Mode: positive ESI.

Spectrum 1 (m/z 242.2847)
# VERY STRONG, >50%
242.285 [C16H36N+ precursor]
# STRONG, 20-50%
186.222 [C12H28N+ (C4H8 lost)]
# MEDIUM, 5-20%
158.191 [C10H24N+ (C6H12 lost)] / 198.224 [C13H28N+ (C3H8 lost)] / 142.161 [C9H20N+] / 187.223 / 159.197 / 114.128 [C7H16N+] / 102.130 / 156.172
Assignment: Ion formula C16H36N+; adduct and structure open. Class: Organonitrogen compounds. RT 9.1 min.

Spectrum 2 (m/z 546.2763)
# VERY STRONG, >50%
187.072 [C7H11N2O4+] / 300.155 / 247.129 [C10H19N2O5+] / 159.076 [C6H11N2O3+] / 185.166 [C10H21N2O+]
# STRONG, 20-50%
86.098 [C5H12N+] / 148.060 [C5H10NO4+] / 272.160
# MEDIUM, 5-20%
213.160 [C11H21N2O2+] / 141.067 [C6H9N2O2+]
Assignment: C23H40N5O10+; most likely C23H39N5O10 as [M+H]+. No structure assigned. RT 2.3 min.

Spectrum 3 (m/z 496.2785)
# VERY STRONG, >50%
266.115 / 183.151 [C10H19N2O+] / 351.204
# STRONG, 20-50%
183.078 [C8H11N2O3+]
# MEDIUM, 5-20%
352.206 / 267.116 / 169.062 [C7H9N2O3+] / 184.153 / 238.120 [C11H16N3O3+] / 379.194 [C18H27N4O5+]
Assignment: C23H38N5O7+; most likely C23H37N5O7 as [M+H]+. No structure assigned. Class: Polypeptides. RT 3.3 min.
Structure candidates for C23H37N5O7 [M+H]+, most likely first: CCC(C)C(NC(=O)C1CCCN1C(=O)CNC(=O)C1CCC(=O)N1)C(=O)NC(C(=O)O)C(C)C (in silico), p=0.15; CC(C)CC(NC(=O)C1CCCN1C(=O)CNC(=O)C1CCC(=O)N1)C(=O)NC(C(=O)O)C(C)C (in silico), p=0.04; not listed, p=0.81

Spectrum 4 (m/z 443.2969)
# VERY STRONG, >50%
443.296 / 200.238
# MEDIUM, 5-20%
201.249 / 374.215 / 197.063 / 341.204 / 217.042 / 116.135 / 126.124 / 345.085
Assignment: Not annotated. RT 11.1 min.

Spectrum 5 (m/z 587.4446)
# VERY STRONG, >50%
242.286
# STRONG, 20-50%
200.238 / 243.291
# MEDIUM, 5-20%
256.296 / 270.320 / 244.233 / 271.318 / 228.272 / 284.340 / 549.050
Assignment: Unknown. RT 11.3 min.

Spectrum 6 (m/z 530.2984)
# VERY STRONG, >50%
229.156 [C11H21N2O3+]
# STRONG, 20-50%
155.083 [C7H11N2O2+] / 383.231 / 286.179 / 217.135 [C13H17N2O+] / 245.129 [C14H17N2O2+] / 530.298 [C27H40N5O6+ precursor] / 120.082 [C8H10N+]
# MEDIUM, 5-20%
127.088 [C6H11N2O+] / 230.157
Assignment: C27H40N5O6+; most likely C27H39N5O6 as [M+H]+. No structure assigned. Class: Polypeptides. RT 3.5 min.
Structure candidates for C27H39N5O6 [M+H]+, most likely first: CCC(C)C(NC(=O)C1CCCN1C(=O)CNC(=O)C1CCCN1C(=O)C(N)Cc1ccccc1)C(=O)O, p=0.30; CC(C)CC(NC(=O)C1CCCN1C(=O)CNC(=O)C1CCCN1C(=O)C(N)Cc1ccccc1)C(=O)O (in silico), p=0.07; not listed, p=0.63

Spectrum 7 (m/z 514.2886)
# VERY STRONG, >50%
229.157
# MEDIUM, 5-20%
159.078 / 187.072 [C7H11N2O4+] / 230.159 / 183.149 [C10H19N2O+]
Assignment: Ion formula C23H40N5O8+; adduct and structure open. RT 3.2 min.

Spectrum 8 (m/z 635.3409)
# VERY STRONG, >50%
314.172 / 217.121
# STRONG, 20-50%
315.175
# MEDIUM, 5-20%
296.162 / 245.130 / 183.150 [C10H19N2O+] / 391.232 / 419.230 / 427.253 / 617.329 [C30H45N6O8+ (H2O lost)]
Assignment: C30H47N6O9+; most likely C30H46N6O9 as [M+H]+. No structure assigned. RT 3.2 min.
Structure candidates for C30H46N6O9 [M+H]+, most likely first: CC(C)CC(NC(=O)C1CCCN1C(=O)C1CCC(=O)N1)C(=O)N1CCCC1C(=O)N1CCCC1C(=O)NC(C(=O)O)C(C)O (in silico), p=0.13; CCC(C)C(NC(=O)C1CCCN1C(=O)C1CCC(=O)N1)C(=O)N1CCCC1C(=O)N1CCCC1C(=O)NC(C(=O)O)C(C)O (in silico), p=0.03; not listed, p=0.84

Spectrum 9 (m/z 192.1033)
# VERY STRONG, >50%
192.103 [C11H14NO2+ precursor] / 150.093 [C9H12NO+ (C2H2O lost)] / 134.061 [C8H8NO+ (C3H6O lost)]
# STRONG, 20-50%
149.084 / 108.081 [C7H10N+ (C4H4O2 lost)]
# MEDIUM, 5-20%
107.073 / 106.066 [C7H8N+ (C4H6O2 lost)] / 135.060 / 151.093 / 130.064 [C9H8N+ (C2H6O2 lost)]
Assignment: Ion formula C11H14NO2+; adduct and structure open. Class: Pyridines and derivatives. RT 2.5 min.

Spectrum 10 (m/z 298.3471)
# VERY STRONG, >50%
298.347 [C20H44N+ precursor] / 186.222 [C12H28N+]
# MEDIUM, 5-20%
187.224 / 214.255 [C14H32N+ (C6H12 lost)]
# WEAK, <5%
102.129 [C6H16N+] / 184.206 [C12H26N+] / 130.159
Assignment: Ion formula C20H44N+; adduct and structure open. Class: Organonitrogen compounds. RT 11.6 min.

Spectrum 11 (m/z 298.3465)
# VERY STRONG, >50%
298.346 [C20H44N+ precursor] / 186.222 [C12H28N+]
# MEDIUM, 5-20%
187.226 / 102.127 [C6H16N+]
Assignment: Ion formula C20H44N+; adduct and structure open. Class: Organonitrogen compounds. RT 13.3 min.

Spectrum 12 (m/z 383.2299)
# VERY STRONG, >50%
127.088 [C6H11N2O+] / 155.083 [C7H11N2O2+]
# MEDIUM, 5-20%
116.072 [C5H10NO2+] / 240.171 [C12H22N3O2+] / 110.072 [C5H8N3+] / 128.090 / 156.085 / 183.150 [C10H19N2O+] / 268.166 [C13H22N3O3+]
# WEAK, <5%
266.125
Assignment: C18H31N4O5+; most likely C18H30N4O5 as [M+H]+. No structure assigned. Class: Polypeptides. RT 2.8 min.
Structure candidates for C18H30N4O5 [M+H]+, most likely first: CCC(C)C(NC(=O)C1CCCN1C(=O)CN)C(=O)N1CCCC1C(=O)O, p=0.18; CC(C)CC(NC(=O)C1CCCN1C(=O)CN)C(=O)N1CCCC1C(=O)O (in silico), p=0.08; not listed, p=0.74

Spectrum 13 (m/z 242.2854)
# VERY STRONG, >50%
142.160 [C9H20N+] / 242.287 [C16H36N+ precursor] / 186.223 [C12H28N+ (C4H8 lost)]
# STRONG, 20-50%
184.207 [C12H26N+ (C4H10 lost)] / 100.113 [C6H14N+]
# MEDIUM, 5-20%
143.162 / 200.240 / 198.224 / 187.224 / 185.215
Assignment: Best structure, with high confidence: Tetrabutylammonium, CCCC[N+](CCCC)(CCCC)CCCC (C16H36N, [M]+). Class: Organonitrogen compounds. RT 4.8 min.
Structure candidates for C16H36N [M]+, most likely first: Tetrabutylammonium, CCCC[N+](CCCC)(CCCC)CCCC, p=0.91; not listed, p=0.09

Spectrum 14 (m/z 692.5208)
# VERY STRONG, >50%
551.503 [C35H67O4+]
# STRONG, 20-50%
552.506
# MEDIUM, 5-20%
553.512 / 282.283 / 109.104 / 313.276 [C19H37O3+] / 151.150 [C11H19+] / 190.902 / 327.294 / 235.246
Assignment: Level 3: PE 32:0 | C37H74NO8P | [M+H]+. RT 9.5 min.

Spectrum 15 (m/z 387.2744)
# VERY STRONG, >50%
205.133
# STRONG, 20-50%
178.122
# MEDIUM, 5-20%
206.136 / 188.146 / 275.142
# WEAK, <5%
132.082 [C9H10N+] / 116.071
Assignment: Ion formula C20H36N4NaO2+; adduct and structure open. RT 3.8 min.

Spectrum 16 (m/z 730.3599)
# VERY STRONG, >50%
244.167 / 730.361 [C35H52N7O8S+ precursor]
# STRONG, 20-50%
217.135 / 226.156 [C11H20N3O2+]
# MEDIUM, 5-20%
340.134 / 488.291 / 245.171 / 147.114 [C6H15N2O2+] / 391.233 / 245.131
Assignment: C35H52N7O8S+; most likely C35H51N7O8S as [M+H]+. No structure assigned. RT 3.5 min.
Structure candidates for C35H51N7O8S [M+H]+, most likely first: CSCCC(NC(=O)C1CCC(=O)N1)C(=O)N1CCCC1C(=O)NC(Cc1ccccc1)C(=O)N1CCCC1C(=O)NC(CCCCN)C(=O)O (in silico), p=0.23; not listed, p=0.77

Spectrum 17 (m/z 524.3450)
# VERY STRONG, >50%
169.135 [C9H17N2O+] / 197.129 [C10H17N2O2+]
# STRONG, 20-50%
213.161 [C11H21N2O2+] / 312.193 [C15H26N3O4+] / 116.071 [C5H10NO2+]
# MEDIUM, 5-20%
185.166 [C10H21N2O+] / 198.131 / 310.210 / 183.149 [C10H19N2O+] / 86.098 [C5H12N+]
Assignment: C26H46N5O6+; most likely C26H45N5O6 as [M+H]+. No structure assigned. Class: Polypeptides. RT 3.8 min.
Structure candidates for C26H45N5O6 [M+H]+, most likely first: CC(C)CC(NC(=O)C(N)C(C)C)C(=O)N1CCCC1C(=O)NC(C(=O)N1CCCC1C(=O)O)C(C)C, p=0.45; CCC(C)C(NC(=O)C(N)C(C)C)C(=O)N1CCCC1C(=O)NC(C(=O)N1CCCC1C(=O)O)C(C)C (in silico), p=0.05; not listed, p=0.50

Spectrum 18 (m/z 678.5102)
# VERY STRONG, >50%
537.491 [C34H65O4+] / 538.491
# MEDIUM, 5-20%
123.119 [C9H15+] / 109.100 [C8H13+] / 539.495 / 111.121 / 537.557 / 351.252 [C21H35O4+] / 137.135 / 537.381
Assignment: [M+H]+ of PE 31:0, C36H72NO8P (rule-based lipid annotation). Sum composition; the individual chains are not resolved. RT 8.2 min.

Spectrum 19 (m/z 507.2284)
# VERY STRONG, >50%
181.098 [C9H13N2O2+] / 328.166 / 227.119 / 255.112 / 245.097 / 116.072 [C5H10NO2+]
# STRONG, 20-50%
263.141 / 120.081 [C8H10N+] / 392.163 / 245.130
Assignment: C24H35N4O6S+; most likely C24H34N4O6S as [M+H]+. No structure assigned. Class: Polypeptides. RT 3.1 min.
Structure candidates for C24H34N4O6S [M+H]+, most likely first: CS(=O)CCC(N)C(=O)N1CCCC1C(=O)NC(Cc1ccccc1)C(=O)N1CCCC1C(=O)O (in silico), p=0.11; not listed, p=0.89

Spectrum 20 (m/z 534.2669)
# VERY STRONG, >50%
306.120 [C13H16N5O4+] / 249.098 / 419.202
# STRONG, 20-50%
278.125 / 391.211
# MEDIUM, 5-20%
307.123 / 221.105 / 110.072 [C5H8N3+] / 279.128 / 201.122 [C9H17N2O3+]
Assignment: C24H36N7O7+; most likely C24H35N7O7 as [M+H]+. No structure assigned. Class: Polypeptides. RT 2.7 min.

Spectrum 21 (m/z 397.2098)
# VERY STRONG, >50%
229.156 [C11H21N2O3+]
# STRONG, 20-50%
183.151 [C10H19N2O+] / 266.116 / 169.062 [C7H9N2O3+] / 183.076 [C8H11N2O3+]
# MEDIUM, 5-20%
155.082 [C7H11N2O2+] / 141.067 [C6H9N2O2+] / 129.103 [C6H13N2O+] / 230.158 / 238.120
Assignment: C18H29N4O6+; most likely C18H28N4O6 as [M+H]+. No structure assigned. Class: Polypeptides. RT 2.9 min.
Structure candidates for C18H28N4O6 [M+H]+, most likely first: CCC(C)C(NC(=O)C1CCCN1C(=O)CNC(=O)C1CCC(=O)N1)C(=O)O (in silico), p=0.12; CC(C)CC(NC(=O)C1CCCN1C(=O)CNC(=O)C1CCC(=O)N1)C(=O)O (in silico), p=0.06; not listed, p=0.82

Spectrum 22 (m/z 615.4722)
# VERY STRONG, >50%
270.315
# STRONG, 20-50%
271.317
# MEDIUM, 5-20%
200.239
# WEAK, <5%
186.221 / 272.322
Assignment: Unassigned. RT 12.8 min.

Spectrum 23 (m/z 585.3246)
# VERY STRONG, >50%
226.120 [C10H16N3O3+] / 472.243 / 585.325 [C26H45N6O9+ precursor]
# STRONG, 20-50%
355.164 [C15H23N4O6+] / 183.150 [C10H19N2O+] / 198.125 [C9H16N3O2+] / 357.176 / 211.145 [C11H19N2O2+] / 468.248 [C21H34N5O7+]
# MEDIUM, 5-20%
455.214
Assignment: C26H45N6O9+; most likely C26H44N6O9 as [M+H]+. No structure assigned. RT 2.8 min.
Structure candidates for C26H44N6O9 [M+H]+, most likely first: CC(C)CC(N)C(=O)N1CCCC1C(=O)NC(CCC(N)=O)C(=O)NC(CCC(=O)O)C(=O)NC(C(=O)O)C(C)C (in silico), p=0.11; CCC(C)C(N)C(=O)N1CCCC1C(=O)NC(CCC(N)=O)C(=O)NC(CCC(=O)O)C(=O)NC(C(=O)O)C(C)C (in silico), p=0.06; not listed, p=0.83

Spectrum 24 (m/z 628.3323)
# VERY STRONG, >50%
415.220 / 284.126
# STRONG, 20-50%
186.125 / 155.085 [C12H11+] / 416.228 / 187.076 [C12H11O2+] / 243.136
# MEDIUM, 5-20%
169.097 [C8H13N2O2+] / 285.131 / 127.089
Assignment: C27H46N7O10+; most likely C27H45N7O10 as [M+H]+. No structure assigned. RT 3.0 min.
Structure candidates for C27H45N7O10 [M+H]+, most likely first: CCC(C)C(NC(=O)C(CCC(=O)O)NC(=O)CNC(=O)C1CCCN1C(=O)C(NC(=O)C(N)CC(N)=O)C(C)C)C(=O)O (in silico), p=0.08; CC(C)CC(NC(=O)C(CCC(=O)O)NC(=O)CNC(=O)C1CCCN1C(=O)C(NC(=O)C(N)CC(N)=O)C(C)C)C(=O)O (in silico), p=0.03; not listed, p=0.89

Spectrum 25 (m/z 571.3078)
# VERY STRONG, >50%
230.114 [C9H16N3O4+]
# STRONG, 20-50%
215.140 [C10H19N2O3+] / 243.135
# MEDIUM, 5-20%
231.116 / 213.088 / 197.128 [C10H17N2O2+] / 86.098 [C5H12N+] / 329.184 / 133.062 [C4H9N2O3+] / 216.144
Assignment: C25H43N6O9+; most likely C25H42N6O9 as [M+H]+. No structure assigned. Class: Polypeptides. RT 2.6 min.
Structure candidates for C25H42N6O9 [M+H]+, most likely first: CCC(C)C(NC(=O)C(N)CCC(=O)O)C(=O)NC(C(=O)N1CCCC1C(=O)NC(CC(N)=O)C(=O)O)C(C)C, p=0.49; not listed, p=0.51

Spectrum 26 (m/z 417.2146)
# VERY STRONG, >50%
127.088 [C6H11N2O+] / 155.083 [C7H11N2O2+]
# STRONG, 20-50%
120.082 [C8H10N+]
# MEDIUM, 5-20%
116.071 [C5H10NO2+] / 128.090 / 302.151 [C16H20N3O3+] / 211.146 / 274.157 / 263.139 [C14H19N2O3+] / 217.135 [C13H17N2O+]
Assignment: C21H29N4O5+; most likely C21H28N4O5 as [M+H]+. No structure assigned. Class: Polypeptides. RT 3.1 min.
Structure candidates for C21H28N4O5 [M+H]+, most likely first: NC(Cc1ccccc1)C(=O)N1CCCC1C(=O)NCC(=O)N1CCCC1C(=O)O, p=0.34; NCC(=O)N1CCCC1C(=O)NC(Cc1ccccc1)C(=O)N1CCCC1C(=O)O (in silico), p=0.12; not listed, p=0.54

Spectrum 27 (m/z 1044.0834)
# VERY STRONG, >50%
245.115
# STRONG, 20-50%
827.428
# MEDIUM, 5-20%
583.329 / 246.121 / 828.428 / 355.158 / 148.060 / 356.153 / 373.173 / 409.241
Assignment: No confident match or formula. RT 4.4 min.

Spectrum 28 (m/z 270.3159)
# VERY STRONG, >50%
270.316 [C18H40N+ precursor]
# STRONG, 20-50%
186.223 [C12H28N+ (C6H12 lost)]
# MEDIUM, 5-20%
187.227 / 102.128 [C6H16N+] / 184.208 [C12H26N+ (C6H14 lost)]
# WEAK, <5%
125.076 / 110.074 / 255.068 / 175.122 / 181.097
Assignment: Ion formula C18H40N+; adduct and structure open. Class: Organonitrogen compounds. RT 2.5 min.

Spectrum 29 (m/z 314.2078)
# VERY STRONG, >50%
155.118 [C8H15N2O+] / 201.125 [C9H17N2O3+]
# STRONG, 20-50%
112.113 [C7H14N+]
# MEDIUM, 5-20%
116.071 [C5H10NO2+] / 144.102 [C7H14NO2+] / 169.134 [C9H17N2O+] / 197.128 [C10H17N2O2+] / 156.120 / 173.128 [C8H17N2O2+] / 202.124 [C13H16NO+]
Assignment: Ion formula C15H28N3O4+; adduct and structure open. Class: Carboxylic acids and derivatives. RT 2.7 min.

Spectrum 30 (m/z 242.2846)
# VERY STRONG, >50%
242.284 [C16H36N+ precursor]
# STRONG, 20-50%
186.222 [C12H28N+ (C4H8 lost)] / 158.191 [C10H24N+ (C6H12 lost)]
# MEDIUM, 5-20%
198.221 [C13H28N+ (C3H8 lost)] / 142.160 [C9H20N+] / 184.207 [C12H26N+ (C4H10 lost)] / 187.227 / 100.112 [C6H14N+] / 102.128 [C6H16N+]
# WEAK, <5%
114.129 [C7H16N+]
Assignment: Ion formula C16H36N+; adduct and structure open. Class: Organonitrogen compounds. RT 9.6 min.
Structure candidates for C16H36N [M]+, most likely first: dibutyl-ethyl-hexylazanium, CCCCCC[N+](CC)(CCCC)CCCC, p=0.18; not listed, p=0.82

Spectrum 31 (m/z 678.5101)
# VERY STRONG, >50%
537.492 [C34H65O4+] / 538.493
# MEDIUM, 5-20%
539.496 / 151.151 / 299.258 [C18H35O3+] / 137.133 [C10H17+] / 95.091 / 254.259 / 207.211 [C15H27+] / 109.102 [C8H13+]
Assignment: PE 31:0, C36H72NO8P, [M+H]+; phosphatidylethanolamine by its class-specific fragments. RT 7.7 min.

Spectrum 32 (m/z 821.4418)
# VERY STRONG, >50%
215.140 [C10H19N2O3+] / 437.205 / 169.135 [C9H17N2O+]
# STRONG, 20-50%
272.162 / 550.288 / 409.210 / 338.136 / 385.248 / 607.311 / 581.369
Assignment: C38H61N8O12+; most likely C38H60N8O12 as [M+H]+. No structure assigned. Class: Polypeptides. RT 3.8 min.
Structure candidates for C38H60N8O12 [M+H]+, most likely first: CC(C)CC(NC(=O)C(NC(=O)C1CCCN1C(=O)C(CCC(=O)O)NC(=O)C1CCC(=O)N1)C(C)C)C(=O)NCC(=O)N1CCCC1C(=O)NC(C(=O)O)C(C)C (in silico), p=0.20; not listed, p=0.80

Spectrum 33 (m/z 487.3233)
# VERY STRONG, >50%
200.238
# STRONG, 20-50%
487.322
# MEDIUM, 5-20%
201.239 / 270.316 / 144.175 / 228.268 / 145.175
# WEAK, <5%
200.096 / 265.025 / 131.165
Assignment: No annotation. RT 11.7 min.

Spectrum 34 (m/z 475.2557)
# VERY STRONG, >50%
233.130 [C13H17N2O2+] / 197.130 / 261.124 [C14H17N2O3+] / 136.077 [C8H10NO+] / 169.135 [C9H17N2O+]
# STRONG, 20-50%
279.135 [C14H19N2O4+] / 116.072 [C5H10NO2+]
# MEDIUM, 5-20%
376.188 [C19H26N3O5+ (C5H9NO lost)] / 234.134 / 360.192 [C19H26N3O4+]
Assignment: C24H35N4O6+; most likely C24H34N4O6 as [M+H]+. No structure assigned. Class: Polypeptides. RT 2.9 min.
Structure candidates for C24H34N4O6 [M+H]+, most likely first: CC(C)C(N)C(=O)N1CCCC1C(=O)NC(Cc1ccc(O)cc1)C(=O)N1CCCC1C(=O)O (in silico), p=0.23; not listed, p=0.77

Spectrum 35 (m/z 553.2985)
# VERY STRONG, >50%
230.115 [C9H16N3O4+]
# MEDIUM, 5-20%
231.118 / 213.089 / 197.130 / 244.128 / 133.062 [C4H9N2O3+] / 129.104 [C6H13N2O+]
# WEAK, <5%
110.072 [C5H8N3+] / 211.145 [C11H19N2O2+] / 212.103 [C9H14N3O3+]
Assignment: C25H41N6O8+; most likely C25H40N6O8 as [M+H]+. No structure assigned. RT 3.1 min.
Structure candidates for C25H40N6O8 [M+H]+, most likely first: CCC(C)C(NC(=O)C1CCC(=O)N1)C(=O)NC(C(=O)N1CCCC1C(=O)NC(CC(N)=O)C(=O)O)C(C)C (in silico), p=0.10; not listed, p=0.90

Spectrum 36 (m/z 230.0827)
# VERY STRONG, >50%
212.072 [C13H10NO2+ (H2O lost)]
# STRONG, 20-50%
184.076 [C12H10NO+ (CH2O2 lost)] / 213.074
# MEDIUM, 5-20%
166.066 [C12H8N+ (CH2O2 + H2O lost)] / 156.080 [C11H10N+ (C2H2O3 lost)] / 195.069 / 183.069 / 211.063 / 185.079 / 167.071
Assignment: C13H12NO3+ fits the precursor and fragments; [M+H]+ of C13H11NO3. Structure not assigned. RT 4.7 min.

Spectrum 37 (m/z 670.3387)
# VERY STRONG, >50%
670.338 [C29H48N7O11+ precursor]
# STRONG, 20-50%
227.104 / 324.157
# MEDIUM, 5-20%
454.232 / 573.279 [C25H41N4O11+ (C4H7N3 lost)] / 437.236 / 199.107 [C9H15N2O3+] / 195.113 [C10H15N2O2+] / 551.283 [C25H39N6O8+] / 197.128 [C10H17N2O2+]
Assignment: C29H48N7O11+; most likely C29H47N7O11 as [M+H]+. No structure assigned. Class: Polypeptides. RT 2.6 min.

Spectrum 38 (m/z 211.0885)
# VERY STRONG, >50%
169.077 [C11H9N2+ (C2H2O lost)] / 193.077 [C13H9N2+ (H2O lost)] / 211.086 [C13H11N2O+ precursor]
# STRONG, 20-50%
194.081
# MEDIUM, 5-20%
115.055 [C9H7+ (C4H4N2O lost)] / 140.050 [C10H6N+ (C3H5NO lost)] / 192.072 / 167.062 [C11H7N2+ (C2H4O lost)] / 142.066 [C10H8N+ (C3H3NO lost)] / 168.070
Assignment: Best structure, with high confidence: 1-acetyl beta carboline, CC(=O)c1nccc2c1[nH]c1ccccc12 (C13H10N2O, [M+H]+). Class: Harmala alkaloids. RT 4.9 min.
Structure candidates for C13H10N2O [M+H]+, most likely first: 1-acetyl beta carboline, CC(=O)c1nccc2c1[nH]c1ccccc12, p=0.91; not listed, p=0.09

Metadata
Source given for the study: environmental samples
Acquired on: maXis
Preparation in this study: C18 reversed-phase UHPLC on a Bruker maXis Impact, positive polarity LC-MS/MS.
Setting: cave
Material: bacterial isolate
Dataset: Cave Bacteria Metabolic Profiling
